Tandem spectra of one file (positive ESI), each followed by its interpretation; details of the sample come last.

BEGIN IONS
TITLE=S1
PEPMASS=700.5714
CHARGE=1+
184.890 6
252.269 21 C17H34N+
264.269 100 C18H34N+
265.273 21
282.276 12 C18H36NO+
502.490 6
503.501 4
520.508 45 C34H66NO2+ loss of C6H12O6
521.516 14
522.512 8
538.526 20
539.515 4 C38H67O+ loss of C2H11NO7
682.560 62 C40H76NO7+ loss of H2O
683.569 31
END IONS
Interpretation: [M+H]+ of HexCer 18:1;O2/16:0, C40H77NO8 (rule-based lipid annotation). Elutes at 647 s.

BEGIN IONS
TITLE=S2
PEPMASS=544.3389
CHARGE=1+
104.107 37 C5H14NO+
184.073 98 C5H15NO4P+
185.079 5
222.993 4
233.927 4
384.655 5
445.403 4
451.959 4
461.715 4
483.249 13
507.497 12
518.924 4
542.313 9
544.340 100 precursor
END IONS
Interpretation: Fragments are those of a lysophosphatidylcholine. Mass fits LPC 20:4, C28H50NO7P, as [M+H]+. Double-bond position and branching are not determined. Elutes at 252 s.

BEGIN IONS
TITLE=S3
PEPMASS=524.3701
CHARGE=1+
95.009 3
104.104 15
111.024 4
184.074 52
185.074 6
220.958 3
293.091 4
341.307 6 C24H39N+•
448.906 4
449.915 3
462.069 3
506.567 4
507.494 6
524.372 100 precursor
END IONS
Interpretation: The ion is C26H55NO7P+. Class: Glycerophospholipids. Confidence 0.99. Elutes at 331 s.

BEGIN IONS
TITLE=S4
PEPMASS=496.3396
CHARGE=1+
104.107 16 C5H14NO+
125.000 4 C2H6O4P+
184.073 49 C5H15NO4P+
185.077 2
313.278 2
478.328 2
496.339 100 precursor
END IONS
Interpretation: [M+H]+ of LPC 16:0, C24H50NO7P (rule-based lipid annotation). Elutes at 269 s.

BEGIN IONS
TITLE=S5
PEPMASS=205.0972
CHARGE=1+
142.064 4
143.073 3
144.080 5 C10H10N+ loss of CH3NO2
146.060 18 C9H8NO+ loss of C2H5NO
159.092 10 C10H11N2+ loss of CH2O2
170.058 6 C11H8NO+ loss of H2O + NH3
188.071 100 C11H10NO2+ loss of NH3
189.073 10
205.098 38 precursor
END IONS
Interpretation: [M+H]+ of Tryptophan (C11H12N2O2); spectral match. NC(Cc1c[nH]c2ccccc12)C(=O)O The spectrum does not separate it from O=C(O)CNCc1c[nH]c2ccccc12. Belongs to Organoheterocyclic compounds > Indoles and derivatives. Elutes at 107 s.

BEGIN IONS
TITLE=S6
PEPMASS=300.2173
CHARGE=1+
100.076 1
128.070 28 C6H10NO2+ loss of C10H20O2
129.074 3
142.086 11 C7H12NO2+ loss of C9H18O2
143.090 2
188.092 18 C8H14NO4+ loss of C8H16
189.096 1
254.211 5 C15H28NO2+ loss of CH2O2
300.218 100 precursor
END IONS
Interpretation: Likely formula C16H29NO4 ([M+H]+, ion C16H30NO4+). Class: Carboxylic acids and derivatives. Confidence 0.99. Elutes at 168 s.
Ranked candidates for C16H29NO4 [M+H]+: 4-(2-ethylhexoxy)-4-oxo-2-pyrrolidin-1-ylbutanoic acid, CCCCC(CC)COC(=O)CC(C(=O)O)N1CCCC1 0.22; CCCCC(CC)COC(=O)CCN1CCCC1C(=O)O (in silico) 0.08; none of these 0.70

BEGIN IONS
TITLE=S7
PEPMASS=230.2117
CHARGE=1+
85.065 1 C5H9O+ loss of C8H19NO
86.097 3 C5H12N+ loss of C8H16O2
90.091 5 C4H12NO+ loss of C9H16O
130.123 11 C7H16NO+ loss of C6H12O
131.126 2
153.891 1
172.952 2
174.149 1 C9H20NO2+ loss of C4H8
182.031 2
185.024 2
207.149 2
209.037 1
210.957 1
230.211 100 precursor
END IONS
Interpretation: Likely formula C13H27NO2 ([M+H]+, ion C13H28NO2+). Confidence 0.91. Elutes at 110 s.
Ranked candidates for C13H27NO2 [M+H]+: 1-(4-hydroxybutyl)-2,2,6,6-tetramethylpiperidin-4-ol, CC1(C)CC(O)CC(C)(C)N1CCCCO 0.20; 1-(2-ethoxyethyl)-2,2,6,6-tetramethylpiperidin-4-ol, CCOCCN1C(C)(C)CC(O)CC1(C)C 0.04; none of these 0.76

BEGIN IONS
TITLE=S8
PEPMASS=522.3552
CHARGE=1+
104.108 18 C5H14NO+
184.074 53 C12H10NO+
186.926 5
295.933 5
316.010 6
345.099 6
426.995 6
498.492 5
504.356 8
505.191 5
507.491 11
513.951 6
519.316 5
522.356 100 precursor
END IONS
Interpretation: lysophosphatidylcholine; LPC 18:1; C26H52NO7P; [M+H]+. The chain is known only by its carbons and double bonds. Elutes at 283 s.

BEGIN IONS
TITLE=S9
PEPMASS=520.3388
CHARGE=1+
104.108 27 C5H14NO+
125.000 7 C2H6O4P+
184.073 49 C5H15NO4P+
185.077 6
191.068 2
258.107 3
337.293 2
363.049 2
391.434 2
451.081 2
481.226 3
502.328 3 C26H49NO6P+ loss of H2O
507.522 3
520.340 100 precursor
END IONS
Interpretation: lysophosphatidylcholine; LPC 18:2; C26H50NO7P; [M+H]+. Elutes at 252 s.

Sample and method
Organism or sample type: Mus musculus
Mass spectrometer: maXis
Sample: health: autism spectrum disorder model
Study: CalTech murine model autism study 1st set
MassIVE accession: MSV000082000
